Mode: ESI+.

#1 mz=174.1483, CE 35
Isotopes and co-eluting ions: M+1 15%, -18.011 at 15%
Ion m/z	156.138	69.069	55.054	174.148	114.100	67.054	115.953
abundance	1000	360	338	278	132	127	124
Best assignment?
Ion formula C9H20NO2+; adduct and structure open. Eluted at 4.5 min.
Peak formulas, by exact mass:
- 174.148 = C9H20NO2+ (precursor)
- 156.138 = C9H18NO+
- 69.069 = C5H9+
- 67.054 = C5H7+
- 55.054 = C4H7+

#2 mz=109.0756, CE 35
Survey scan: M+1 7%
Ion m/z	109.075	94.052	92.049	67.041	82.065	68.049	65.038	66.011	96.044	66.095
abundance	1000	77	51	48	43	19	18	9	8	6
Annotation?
Likely formula C6H8N2 ([M+H]+, ion C6H9N2+). Class: Pyridines and derivatives. Eluted at 4.5 min.
Peak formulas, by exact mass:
- 109.075 = C6H9N2+ (precursor)
- 94.052 = C5H6N2+•
- 92.049 = C6H6N+
- 82.065 = C5H8N+
- 68.049 = C4H6N+
- 65.038 = C5H5+
Candidates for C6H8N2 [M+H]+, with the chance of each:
- 1-methylpyridin-4(1H)-imine, Cn1ccc(=N)cc1 (0.25)
- something else (0.75)

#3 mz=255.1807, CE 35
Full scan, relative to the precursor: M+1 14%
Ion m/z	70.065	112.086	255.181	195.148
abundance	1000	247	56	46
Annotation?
Ion formula C12H23N4O2+; adduct and structure open. Eluted at 4.5 min.
Peak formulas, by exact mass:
- 255.181 = C12H23N4O2+ (precursor)
- 195.148 = C11H19N2O+
- 112.086 = C5H10N3+
- 70.065 = C4H8N+

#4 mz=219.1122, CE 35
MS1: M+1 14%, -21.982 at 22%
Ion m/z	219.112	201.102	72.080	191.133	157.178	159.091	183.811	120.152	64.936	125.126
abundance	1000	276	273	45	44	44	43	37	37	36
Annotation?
Ion formula C12H15N2O2+; adduct and structure open. Eluted at 4.5 min.
Peak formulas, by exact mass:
- 219.112 = C12H15N2O2+ (precursor)
- 201.102 = C12H13N2O+
- 159.091 = C10H11N2+
- 72.080 = C4H10N+
Candidates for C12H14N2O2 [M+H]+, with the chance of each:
- 3-(5,6-dimethyl-1H-benzimidazol-2-yl)propanoic acid, Cc1cc2nc(CCC(=O)O)[nH]c2cc1C (0.42)
- 2-amino-1-(1,3-benzoxazol-2-yl)-2-methylbutan-1-one, CCC(C)(N)C(=O)c1nc2ccccc2o1 (0.10)
- Cc1nc(C(O)c2ccccc2)n(O)c1C (0.04)
- something else (0.44)

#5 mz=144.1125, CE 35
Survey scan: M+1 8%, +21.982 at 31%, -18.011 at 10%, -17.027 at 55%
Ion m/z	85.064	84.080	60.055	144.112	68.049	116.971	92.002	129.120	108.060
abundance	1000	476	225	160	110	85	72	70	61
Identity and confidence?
Likely formula C6H13N3O ([M+H]+, ion C6H14N3O+). Eluted at 4.6 min.
Peak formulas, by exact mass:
- 144.112 = C6H14N3O+ (precursor)
- 85.064 = C5H9O+
- 84.080 = C5H10N+
- 68.049 = C4H6N+
Candidates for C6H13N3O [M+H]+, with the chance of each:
- 2-(4-oxopentyl)guanidine, CC(=O)CCCN=C(N)N (0.28)
- something else (0.72)

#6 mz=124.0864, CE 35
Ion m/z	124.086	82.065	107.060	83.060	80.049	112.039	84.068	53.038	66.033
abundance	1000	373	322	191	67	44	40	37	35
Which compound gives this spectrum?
Ion formula C6H10N3+; adduct and structure open. Class: Diazines. Eluted at 4.6 min.
Peak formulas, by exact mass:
- 124.086 = C6H10N3+ (precursor)
- 107.060 = C6H7N2+
- 83.060 = C4H7N2+
- 82.065 = C5H8N+
- 80.049 = C5H6N+
- 66.033 = C4H4N+
- 53.038 = C4H5+

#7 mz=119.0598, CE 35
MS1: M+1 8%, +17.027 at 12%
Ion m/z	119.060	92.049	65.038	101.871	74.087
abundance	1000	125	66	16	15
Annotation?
Likely formula C7H6N2 ([M+H]+, ion C7H7N2+). Eluted at 4.7 min.
Peak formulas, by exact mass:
- 119.060 = C7H7N2+ (precursor)
- 92.049 = C6H6N+
- 65.038 = C5H5+
Candidates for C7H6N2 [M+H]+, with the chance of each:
- 7-Azaindole, c1cnc2[nH]ccc2c1 (0.43)
- Indazole, c1ccc2[nH]ncc2c1 (0.07)
- something else (0.50)

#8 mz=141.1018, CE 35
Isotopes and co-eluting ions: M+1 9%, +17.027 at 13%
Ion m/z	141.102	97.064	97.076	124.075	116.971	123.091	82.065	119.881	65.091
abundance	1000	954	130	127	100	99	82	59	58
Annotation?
Ion formula C7H13N2O+; adduct and structure open. Eluted at 4.7 min.
Peak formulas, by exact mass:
- 141.102 = C7H13N2O+ (precursor)
- 124.075 = C7H10NO+
- 123.091 = C7H11N2+
- 97.076 = C5H9N2+
- 97.064 = C6H9O+
- 82.065 = C5H8N+

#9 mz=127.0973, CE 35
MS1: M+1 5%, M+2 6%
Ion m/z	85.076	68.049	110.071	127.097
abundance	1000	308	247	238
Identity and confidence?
Likely formula C5H10N4 ([M+H]+, ion C5H11N4+). Class: Organonitrogen compounds. Eluted at 4.7 min.
Peak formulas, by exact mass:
- 127.097 = C5H11N4+ (precursor)
- 110.071 = C5H8N3+
- 85.076 = C4H9N2+
- 68.049 = C4H6N+
Candidates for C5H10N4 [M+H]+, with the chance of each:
- 2-(3-cyanopropyl)guanidine, N#CCCCN=C(N)N (0.49)
- 5,6-dihydro-1H-pyridazine-2-carboximidamide, N=C(N)N1C=CCCN1 (0.04)
- something else (0.47)

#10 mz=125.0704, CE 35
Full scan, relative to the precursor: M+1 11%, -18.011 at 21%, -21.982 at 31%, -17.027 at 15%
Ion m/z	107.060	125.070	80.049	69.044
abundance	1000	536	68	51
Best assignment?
Likely formula C6H8N2O ([M+H]+, ion C6H9N2O+). Eluted at 4.7 min.
Peak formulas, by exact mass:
- 125.070 = C6H9N2O+ (precursor)
- 107.060 = C6H7N2+
- 80.049 = C5H6N+
- 69.044 = C3H5N2+
Candidates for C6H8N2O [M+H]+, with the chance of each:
- 2,4-diaminophenol, Nc1ccc(O)c(N)c1 (0.23)
- 4-aminopyridine-3-methanol, Nc1ccncc1CO (0.11)
- 1H-1,4-diazepin-2-ylmethanol, OCC1=CN=CC=CN1 (0.07)
- 5-Methyl-2-pyrazinemethanol, Cc1cnc(CO)cn1 (0.04)
- something else (0.55)

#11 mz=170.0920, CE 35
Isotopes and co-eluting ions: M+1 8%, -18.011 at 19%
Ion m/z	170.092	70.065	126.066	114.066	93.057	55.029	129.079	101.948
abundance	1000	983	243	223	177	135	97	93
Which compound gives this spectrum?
Ion formula C7H12N3O2+; adduct and structure open. Eluted at 4.8 min.
Peak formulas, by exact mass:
- 170.092 = C7H12N3O2+ (precursor)
- 126.066 = C5H8N3O+
- 114.066 = C4H8N3O+
- 93.057 = C6H7N+•
- 70.065 = C4H8N+
- 55.029 = C2H3N2+

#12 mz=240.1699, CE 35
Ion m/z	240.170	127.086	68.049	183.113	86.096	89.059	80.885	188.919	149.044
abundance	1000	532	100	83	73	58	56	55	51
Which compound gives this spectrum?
Ion formula C12H22N3O2+; adduct and structure open. Eluted at 4.8 min.
Peak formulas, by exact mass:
- 240.170 = C12H22N3O2+ (precursor)
- 183.113 = C9H15N2O2+
- 127.086 = C6H11N2O+
- 86.096 = C5H12N+
- 68.049 = C4H6N+

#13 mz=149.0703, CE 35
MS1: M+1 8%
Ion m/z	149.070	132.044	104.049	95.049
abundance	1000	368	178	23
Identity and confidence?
Ion formula C8H9N2O+; adduct and structure open. Eluted at 4.8 min.
Peak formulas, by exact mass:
- 149.070 = C8H9N2O+ (precursor)
- 132.044 = C8H6NO+
- 104.049 = C7H6N+
- 95.049 = C6H7O+

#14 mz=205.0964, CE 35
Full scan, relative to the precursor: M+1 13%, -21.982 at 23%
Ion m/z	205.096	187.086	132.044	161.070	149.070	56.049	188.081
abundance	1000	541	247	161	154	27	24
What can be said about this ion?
Ion formula C11H13N2O2+; adduct and structure open. Eluted at 4.8 min.
Peak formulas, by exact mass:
- 205.096 = C11H13N2O2+ (precursor)
- 187.086 = C11H11N2O+
- 161.070 = C9H9N2O+
- 149.070 = C8H9N2O+
- 132.044 = C8H6NO+
- 56.049 = C3H6N+

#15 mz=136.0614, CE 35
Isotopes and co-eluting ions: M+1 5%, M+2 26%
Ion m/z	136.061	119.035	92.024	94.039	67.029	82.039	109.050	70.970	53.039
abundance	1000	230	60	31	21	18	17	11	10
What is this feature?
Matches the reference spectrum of Adenine. Formula C5H5N5, ion [M+H]+, structure Nc1ncnc2[nH]cnc12. Isomers are not excluded. Compound class: Organoheterocyclic compounds / Imidazopyrimidines. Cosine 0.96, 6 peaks. Eluted at 4.8 min.
Peak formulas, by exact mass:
- 136.061 = C5H6N5+ (precursor)
- 119.035 = C5H3N4+
- 109.050 = C4H5N4+
- 94.039 = C4H4N3+
- 92.024 = C4H2N3+
- 82.039 = C3H4N3+
- 67.029 = C3H3N2+

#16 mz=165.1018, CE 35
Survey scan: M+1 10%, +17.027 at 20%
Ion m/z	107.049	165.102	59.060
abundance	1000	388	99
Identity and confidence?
Ion formula C9H13N2O+; adduct and structure open. Eluted at 4.8 min.
Peak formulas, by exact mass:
- 165.102 = C9H13N2O+ (precursor)
- 107.049 = C7H7O+
- 59.060 = C2H7N2+
Candidates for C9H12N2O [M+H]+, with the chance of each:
- N'-(3-hydroxyphenyl)-N,N-dimethylformamidine, CN(C)C=Nc1cccc(O)c1 (0.15)
- 3-(4-hydroxyphenyl)propanimidamide, N=C(N)CCc1ccc(O)cc1 (0.07)
- something else (0.78)

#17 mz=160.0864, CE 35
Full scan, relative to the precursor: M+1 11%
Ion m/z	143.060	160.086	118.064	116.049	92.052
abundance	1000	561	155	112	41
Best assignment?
Likely formula C9H9N3 ([M+H]+, ion C9H10N3+). Eluted at 4.8 min.
Peak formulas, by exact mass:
- 160.086 = C9H10N3+ (precursor)
- 143.060 = C9H7N2+
- 118.064 = C8H8N+
- 116.049 = C8H6N+
Candidates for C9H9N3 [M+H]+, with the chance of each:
- 1H-indole-3-carboximidamide, N=C(N)c1c[nH]c2ccccc12 (0.27)
- something else (0.73)

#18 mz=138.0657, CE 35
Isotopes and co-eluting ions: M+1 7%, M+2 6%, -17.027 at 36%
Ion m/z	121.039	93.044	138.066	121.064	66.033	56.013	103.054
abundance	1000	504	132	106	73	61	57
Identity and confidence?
Ion formula C6H8N3O+; adduct and structure open. Eluted at 4.8 min.
Peak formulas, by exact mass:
- 138.066 = C6H8N3O+ (precursor)
- 121.039 = C6H5N2O+
- 93.044 = C5H5N2+
- 66.033 = C4H4N+
- 56.013 = C2H2NO+

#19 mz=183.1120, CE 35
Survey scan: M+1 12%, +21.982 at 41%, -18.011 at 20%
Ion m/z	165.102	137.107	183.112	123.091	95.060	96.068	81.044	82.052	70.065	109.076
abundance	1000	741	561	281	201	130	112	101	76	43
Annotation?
Likely formula C9H14N2O2 ([M+H]+, ion C9H15N2O2+). Eluted at 4.9 min.
Peak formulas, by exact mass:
- 183.112 = C9H15N2O2+ (precursor)
- 165.102 = C9H13N2O+
- 137.107 = C8H13N2+
- 123.091 = C7H11N2+
- 109.076 = C6H9N2+
- 95.060 = C5H7N2+
- 81.044 = C4H5N2+
- 70.065 = C4H8N+
Candidates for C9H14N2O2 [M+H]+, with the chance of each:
- 6-(1H-imidazol-5-yl)hexanoic acid, O=C(O)CCCCCc1cnc[nH]1 (0.17)
- something else (0.83)

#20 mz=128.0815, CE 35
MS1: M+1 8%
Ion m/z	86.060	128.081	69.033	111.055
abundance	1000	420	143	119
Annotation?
Ion formula C5H10N3O+; adduct and structure open. Eluted at 4.9 min.
Peak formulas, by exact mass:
- 128.081 = C5H10N3O+ (precursor)
- 111.055 = C5H7N2O+
- 86.060 = C4H8NO+
- 69.033 = C4H5O+
Candidates, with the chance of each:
- 4-guanidinobutanoic acid, NC(N)=NCCCC(=O)O as [M+H-H2O]+ (0.07)
- NC1=NCCCC(=O)N1 as [M+H]+ (in silico) (0.04)
- something else (0.89)

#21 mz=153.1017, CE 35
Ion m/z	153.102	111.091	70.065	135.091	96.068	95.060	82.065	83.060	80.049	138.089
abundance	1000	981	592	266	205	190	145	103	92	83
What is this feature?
Likely formula C8H12N2O ([M+H]+, ion C8H13N2O+). Eluted at 4.9 min.
Peak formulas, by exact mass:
- 153.102 = C8H13N2O+ (precursor)
- 135.091 = C8H11N2+
- 111.091 = C6H11N2+
- 95.060 = C5H7N2+
- 83.060 = C4H7N2+
- 82.065 = C5H8N+
- 80.049 = C5H6N+
- 70.065 = C4H8N+

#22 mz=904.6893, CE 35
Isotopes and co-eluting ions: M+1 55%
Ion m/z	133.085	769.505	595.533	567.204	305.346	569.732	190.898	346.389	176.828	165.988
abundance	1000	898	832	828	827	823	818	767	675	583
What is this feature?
No annotation. Eluted at 4.9 min.

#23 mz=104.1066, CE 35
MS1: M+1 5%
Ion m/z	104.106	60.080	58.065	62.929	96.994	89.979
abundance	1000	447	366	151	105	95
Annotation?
Ion formula C5H14NO+; adduct and structure open. Class: Organonitrogen compounds. May be an in-source fragment. Eluted at 4.9 min.
Peak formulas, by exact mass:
- 104.106 = C5H14NO+ (precursor)
- 60.080 = C3H10N+
- 58.065 = C3H8N+

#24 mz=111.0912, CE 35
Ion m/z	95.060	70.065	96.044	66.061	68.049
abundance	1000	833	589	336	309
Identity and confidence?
Ion formula C6H11N2+; adduct and structure open. Eluted at 5.0 min.
Peak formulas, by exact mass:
- 95.060 = C5H7N2+
- 70.065 = C4H8N+
- 68.049 = C4H6N+

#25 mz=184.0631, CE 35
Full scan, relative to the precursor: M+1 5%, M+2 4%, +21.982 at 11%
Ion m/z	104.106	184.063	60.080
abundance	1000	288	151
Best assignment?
Ion formula C5H14NO4S+; adduct and structure open. Class: Organic sulfuric acids and derivatives. Eluted at 5.0 min.
Peak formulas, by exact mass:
- 184.063 = C5H14NO4S+ (precursor)
- 104.106 = C5H14NO+
- 60.080 = C3H10N+

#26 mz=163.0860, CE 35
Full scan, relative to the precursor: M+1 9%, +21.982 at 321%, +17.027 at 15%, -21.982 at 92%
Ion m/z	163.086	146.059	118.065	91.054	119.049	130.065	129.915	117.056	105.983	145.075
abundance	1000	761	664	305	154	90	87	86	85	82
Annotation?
Ion formula C9H11N2O+; adduct and structure open. Eluted at 5.0 min.
Peak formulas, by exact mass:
- 163.086 = C9H11N2O+ (precursor)
- 146.059 = C9H8NO+
- 145.075 = C9H9N2+
- 119.049 = C8H7O+
- 118.065 = C8H8N+
- 117.056 = C8H7N+•
- 91.054 = C7H7+

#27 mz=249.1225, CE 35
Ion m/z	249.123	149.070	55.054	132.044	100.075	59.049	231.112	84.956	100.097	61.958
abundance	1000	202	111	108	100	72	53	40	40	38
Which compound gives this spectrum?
Likely formula C13H16N2O3 ([M+H]+, ion C13H17N2O3+). Eluted at 5.0 min.
Peak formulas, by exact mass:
- 249.123 = C13H17N2O3+ (precursor)
- 231.112 = C13H15N2O2+
- 149.070 = C8H9N2O+
- 132.044 = C8H6NO+
- 100.075 = C5H10NO+
- 59.049 = C3H7O+
- 55.054 = C4H7+

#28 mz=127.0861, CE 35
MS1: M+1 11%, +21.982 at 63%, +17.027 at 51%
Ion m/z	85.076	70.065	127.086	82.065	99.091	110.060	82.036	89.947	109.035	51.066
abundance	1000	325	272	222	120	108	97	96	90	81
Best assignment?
Ion formula C6H11N2O+; adduct and structure open. May be an in-source fragment. Eluted at 5.0 min.
Peak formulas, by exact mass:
- 127.086 = C6H11N2O+ (precursor)
- 110.060 = C6H8NO+
- 99.091 = C5H11N2+
- 85.076 = C4H9N2+
- 82.065 = C5H8N+
- 70.065 = C4H8N+

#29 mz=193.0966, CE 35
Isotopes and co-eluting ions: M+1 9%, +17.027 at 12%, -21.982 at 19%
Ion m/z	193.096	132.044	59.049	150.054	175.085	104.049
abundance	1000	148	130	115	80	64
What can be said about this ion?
Ion formula C10H13N2O2+; adduct and structure open. Eluted at 5.1 min.
Peak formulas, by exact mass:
- 193.096 = C10H13N2O2+ (precursor)
- 175.085 = C10H11N2O+
- 150.054 = C8H8NO2+
- 132.044 = C8H6NO+
- 104.049 = C7H6N+
- 59.049 = C3H7O+

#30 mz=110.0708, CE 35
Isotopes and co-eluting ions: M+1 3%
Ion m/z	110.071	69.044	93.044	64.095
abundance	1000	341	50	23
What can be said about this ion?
Ion formula C5H8N3+; adduct and structure open. Eluted at 5.1 min.
Peak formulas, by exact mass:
- 110.071 = C5H8N3+ (precursor)
- 93.044 = C5H5N2+
- 69.044 = C3H5N2+

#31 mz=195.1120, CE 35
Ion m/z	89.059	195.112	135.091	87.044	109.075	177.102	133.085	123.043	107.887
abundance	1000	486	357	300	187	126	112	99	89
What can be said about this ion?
Ion formula C10H15N2O2+; adduct and structure open. Eluted at 5.1 min.
Peak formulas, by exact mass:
- 195.112 = C10H15N2O2+ (precursor)
- 177.102 = C10H13N2O+
- 135.091 = C8H11N2+
- 123.043 = C7H7O2+
- 109.075 = C6H9N2+
- 87.044 = C4H7O2+

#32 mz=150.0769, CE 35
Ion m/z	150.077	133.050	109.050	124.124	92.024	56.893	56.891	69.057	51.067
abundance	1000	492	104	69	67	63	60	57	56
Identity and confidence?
Likely formula C6H7N5 ([M+H]+, ion C6H8N5+). Class: Imidazopyrimidines. Eluted at 5.1 min.
Peak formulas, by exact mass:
- 150.077 = C6H8N5+ (precursor)
- 133.050 = C6H5N4+
- 109.050 = C4H5N4+
- 92.024 = C4H2N3+
Candidates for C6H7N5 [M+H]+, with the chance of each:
- 2-methyl-9H-purin-6-amine, Cc1nc(N)c2nc[nH]c2n1 (0.13)
- something else (0.87)

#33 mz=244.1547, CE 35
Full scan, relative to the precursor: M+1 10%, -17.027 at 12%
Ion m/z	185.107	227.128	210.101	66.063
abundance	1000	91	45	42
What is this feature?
Ion formula C13H18N5+; adduct and structure open. Eluted at 5.2 min.
Peak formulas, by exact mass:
- 227.128 = C13H15N4+
- 185.107 = C12H13N2+
Candidates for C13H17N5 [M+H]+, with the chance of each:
- 2-[2-(2-amino-3-methylquinolin-5-yl)ethyl]guanidine, Cc1cc2c(CCN=C(N)N)cccc2nc1N (0.10)
- something else (0.90)

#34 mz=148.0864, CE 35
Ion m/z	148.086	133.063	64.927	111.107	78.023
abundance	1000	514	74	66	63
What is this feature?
Likely formula C8H9N3 ([M+H]+, ion C8H10N3+). Eluted at 5.2 min.
Peak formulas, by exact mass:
- 148.086 = C8H10N3+ (precursor)
- 133.063 = C7H7N3+•

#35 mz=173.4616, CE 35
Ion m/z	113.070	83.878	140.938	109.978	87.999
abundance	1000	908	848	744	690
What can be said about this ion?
Not annotated. Eluted at 5.2 min.

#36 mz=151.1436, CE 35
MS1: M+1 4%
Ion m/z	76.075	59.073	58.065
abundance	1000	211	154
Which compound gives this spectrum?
Ion formula C6H19N2O2+; adduct and structure open. Class: Organonitrogen compounds. Eluted at 5.2 min.
Peak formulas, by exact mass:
- 76.075 = C3H10NO+
- 58.065 = C3H8N+

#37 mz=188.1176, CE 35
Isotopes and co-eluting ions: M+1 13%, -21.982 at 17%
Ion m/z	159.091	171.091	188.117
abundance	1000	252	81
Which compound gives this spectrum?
Likely formula C11H13N3 ([M+H]+, ion C11H14N3+). Eluted at 5.2 min.
Peak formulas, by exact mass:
- 188.117 = C11H14N3+ (precursor)
- 171.091 = C11H11N2+
- 159.091 = C10H11N2+

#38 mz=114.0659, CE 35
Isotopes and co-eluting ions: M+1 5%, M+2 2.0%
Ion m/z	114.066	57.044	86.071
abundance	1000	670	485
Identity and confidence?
Likely formula C4H7N3O ([M+H]+, ion C4H8N3O+). Eluted at 5.3 min.
Peak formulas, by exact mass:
- 114.066 = C4H8N3O+ (precursor)
- 86.071 = C3H8N3+
- 57.044 = C2H5N2+
Candidates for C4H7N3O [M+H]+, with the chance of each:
- 2-amino-3-methylimidazol-4-ol, Cn1c(O)cnc1N (0.12)
- Creatinine, CN1CC(=O)NC1=N (0.05)
- something else (0.83)

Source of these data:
Organism: Homo sapiens
Acquired on: Obitrap ID-X Tribrid
Run details: decomposition stage: Skeletonised; time: 219 days post-mortem; clinical group: deceased body donor; material: tibial bone; method: HILIC, positive ESI, metabolomics
Project: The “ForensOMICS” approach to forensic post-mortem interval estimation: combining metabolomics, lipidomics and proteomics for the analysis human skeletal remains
